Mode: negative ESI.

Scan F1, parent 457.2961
m=73.0293;h=14 (C3H5O2-), m=109.0658;h=21 (C7H9O-), m=117.0193;h=114 (C4H5O4-), m=313.1810;h=94 (C20H25O3-), m=339.2690;h=22 (C24H35O-), m=341.2859;h=21 (C24H37O-), m=343.2638;h=22 (C23H35O2-), m=357.1707;h=20 (C21H25O5-), m=369.2074;h=24 (C23H29O4- loss of C5H12O), m=395.2970;h=54, m=413.2086;h=19, m=413.3065;h=116 (C27H41O3- loss of CO2), m=439.2856;h=18 (C28H39O4- loss of H2O), m=457.2961;h=999 (precursor)
Annotation: Ion formula C28H41O5-; adduct and structure open.

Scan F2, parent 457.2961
m=117.0194;h=514 (C4H5O4-), m=313.1810;h=446 (C20H25O3-), m=357.1708;h=96 (C21H25O5-), m=369.2072;h=113 (C23H29O4- loss of C5H12O), m=413.1975;h=96, m=439.2853;h=176 (C28H39O4- loss of H2O), m=457.2975;h=999 (precursor)
Annotation: Ion formula C28H41O5-; adduct and structure open.

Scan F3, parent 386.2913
m=74.0245;h=36 (C2H4NO2-), m=253.2538;h=164 (C17H33O-), m=281.2486;h=26 (C18H33O2-), m=299.2588;h=28 (C18H35O3- loss of C3H5NO2), m=312.2909;h=26 (C19H38NO2- loss of C2H2O3), m=324.2907;h=42 (C20H38NO2- loss of CH2O3), m=356.2808;h=215 (C20H38NO4- loss of CH2O), m=386.2914;h=999 (precursor)
Annotation: Ion formula C21H40NO5-; adduct and structure open. Likely class: Fatty Acyls.

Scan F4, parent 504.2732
m=78.9589;h=33 (O3P-), m=152.9959;h=122 (C3H6O5P-), m=224.0333;h=40 (C6H11NO6P-), m=279.2331;h=595 (C18H31O2-), m=504.2735;h=999 (precursor)
Annotation: C24H43NO8P-; most likely C24H44NO8P as [M-H]-. No structure assigned. Likely class: Glycerophospholipids.
Possible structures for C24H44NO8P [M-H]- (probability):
- CCCCCC=CCC=CCCCCCCCC(=O)OCC(O)COP(=O)(O)OCCNC=O (in silico): 0.18
- CCCCC=CCC=CCCCCCCCC(=O)NCCOP(=O)(O)OCC(O)COC(C)=O: 0.06
- other: 0.76

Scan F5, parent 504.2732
m=78.9589;h=33 (O3P-), m=152.9957;h=133 (C3H6O5P-), m=224.0328;h=46 (C6H11NO6P-), m=279.2329;h=673 (C18H31O2-), m=504.2736;h=999 (precursor)
Annotation: C24H43NO8P-; most likely C24H44NO8P as [M-H]-. No structure assigned. Likely class: Glycerophospholipids.
Possible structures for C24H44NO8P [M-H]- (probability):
- CCCCCC=CCC=CCCCCCCCC(=O)OCC(O)COP(=O)(O)OCCNC=O (in silico): 0.18
- CCCCC=CCC=CCCCCCCCC(=O)NCCOP(=O)(O)OCC(O)COC(C)=O: 0.06
- other: 0.76

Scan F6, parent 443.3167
m=381.3168;h=49 (C27H41O- loss of CH2O3), m=399.2899;h=999 (C26H39O3- loss of C2H4O), m=443.3181;h=323 (precursor)
Annotation: Ion formula C28H43O4-; adduct and structure open.

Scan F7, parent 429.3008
m=107.0503;h=263 (C7H7O-), m=109.0659;h=673 (C7H9O-), m=275.2380;h=206 (C19H31O-), m=327.2695;h=97 (C23H35O-), m=385.3133;h=105, m=429.3017;h=999 (precursor)
Annotation: C27H41O4-; most likely C27H42O4 as [M-H]-. No structure assigned.

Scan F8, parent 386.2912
m=74.0245;h=35 (C2H4NO2-), m=253.2539;h=167 (C17H33O-), m=281.2486;h=23 (C18H33O2-), m=299.2589;h=30 (C18H35O3- loss of C3H5NO2), m=312.2909;h=24 (C19H38NO2- loss of C2H2O3), m=324.2911;h=50 (C20H38NO2- loss of CH2O3), m=356.2809;h=239 (C20H38NO4- loss of CH2O), m=386.2914;h=999 (precursor)
Annotation: Ion formula C21H40NO5-; adduct and structure open. Likely class: Fatty Acyls.

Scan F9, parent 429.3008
m=107.0503;h=270 (C7H7O-), m=109.0659;h=672 (C7H9O-), m=275.2380;h=217 (C19H31O-), m=327.2698;h=101 (C23H35O-), m=385.3131;h=134, m=429.3015;h=999 (precursor)
Annotation: C27H41O4-; most likely C27H42O4 as [M-H]-. No structure assigned.

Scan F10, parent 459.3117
m=59.0136;h=107 (C2H3O2-), m=149.0607;h=10 (C9H9O2-), m=273.2223;h=13 (C19H29O-), m=325.2537;h=101 (C23H33O-), m=329.2485;h=7 (C22H33O2-), m=343.2641;h=7 (C23H35O2-), m=355.3019;h=27, m=379.3021;h=8, m=385.2742;h=11 (C25H37O3- loss of C3H6O2), m=397.3109;h=9 (C27H41O2- loss of CH2O3), m=399.2896;h=13 (C26H39O3- loss of C2H4O2), m=405.2786;h=10, m=415.3222;h=59 (C27H43O3- loss of CO2), m=423.2905;h=24 (C28H39O3- loss of 2 H2O), m=441.3013;h=37 (C28H41O4- loss of H2O), m=459.3123;h=999 (precursor)
Annotation: Ion formula C28H43O5-; adduct and structure open.

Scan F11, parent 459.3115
m=59.0134;h=408 (C2H3O2-), m=325.2541;h=128 (C23H33O-), m=355.3009;h=47 (C25H39O-), m=415.3222;h=144 (C27H43O3- loss of CO2), m=441.3028;h=50, m=459.3121;h=999 (precursor)
Annotation: Ion formula C28H43O5-; adduct and structure open.

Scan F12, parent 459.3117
m=59.0135;h=165 (C2H3O2-), m=323.2746;h=19 (C24H35-), m=327.2336;h=9 (C22H31O2-), m=341.2849;h=48 (C24H37O-), m=355.3013;h=40 (C25H39O-), m=379.3017;h=14 (C27H39O- loss of CH4O4), m=397.3095;h=14, m=399.2920;h=15, m=415.3230;h=51 (C27H43O3- loss of CO2), m=441.3013;h=7 (C28H41O4- loss of H2O), m=459.3122;h=999 (precursor)
Annotation: Ion formula C28H43O5-; adduct and structure open.

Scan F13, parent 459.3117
m=59.0135;h=81 (C2H3O2-), m=73.0293;h=67 (C3H5O2-), m=323.2747;h=41 (C24H35-), m=331.2279;h=41 (C21H31O3-), m=415.3242;h=44, m=441.3013;h=52 (C28H41O4- loss of H2O), m=459.3136;h=999 (precursor)
Annotation: Ion formula C28H43O5-; adduct and structure open.

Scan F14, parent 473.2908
m=57.0342;h=29 (C3H5O-), m=59.0135;h=27 (C2H3O2-), m=71.0139;h=9 (C3H3O2-), m=85.0294;h=103 (C4H5O2-), m=109.0660;h=105 (C7H9O-), m=111.0818;h=9 (C7H11O-), m=113.0610;h=72 (C6H9O2-), m=137.0609;h=44 (C8H9O2-), m=155.0716;h=215 (C8H11O3-), m=341.2457;h=11, m=393.2801;h=11 (C27H37O2- loss of CH4O4), m=411.2913;h=20 (C27H39O3- loss of CH2O3), m=429.3016;h=26 (C27H41O4- loss of CO2), m=473.2911;h=999 (precursor)
Annotation: Ion formula C28H41O6-; adduct and structure open. Likely class: Organooxygen compounds.

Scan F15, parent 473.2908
m=85.0296;h=92 (C4H5O2-), m=109.0659;h=91 (C7H9O-), m=113.0610;h=62 (C6H9O2-), m=155.0715;h=203 (C8H11O3-), m=429.2993;h=40, m=473.2902;h=999 (precursor)
Annotation: Ion formula C28H41O6-; adduct and structure open.

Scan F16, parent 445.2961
m=87.0087;h=49 (C3H3O3-), m=107.0503;h=48 (C7H7O-), m=109.0659;h=63 (C7H9O-), m=383.2955;h=165 (C26H39O2- loss of CH2O3), m=401.3049;h=53, m=445.2960;h=999 (precursor)
Annotation: C27H41O5-; most likely C27H42O5 as [M-H]-. No structure assigned. Likely class: Steroids and steroid derivatives.

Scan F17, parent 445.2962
m=87.0088;h=51 (C3H3O3-), m=107.0503;h=60 (C7H7O-), m=109.0660;h=75 (C7H9O-), m=383.2956;h=190 (C26H39O2- loss of CH2O3), m=401.3045;h=62, m=445.2957;h=999 (precursor)
Annotation: C27H41O5-; most likely C27H42O5 as [M-H]-. No structure assigned.

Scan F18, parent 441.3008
m=69.0343;h=178 (C4H5O-), m=325.2541;h=147 (C23H33O-), m=327.2697;h=199 (C23H35O-), m=379.3025;h=94, m=397.3174;h=113, m=441.3032;h=999 (precursor)
Annotation: C28H41O4-; most likely C28H42O4 as [M-H]-. No structure assigned. Likely class: Steroids and steroid derivatives.
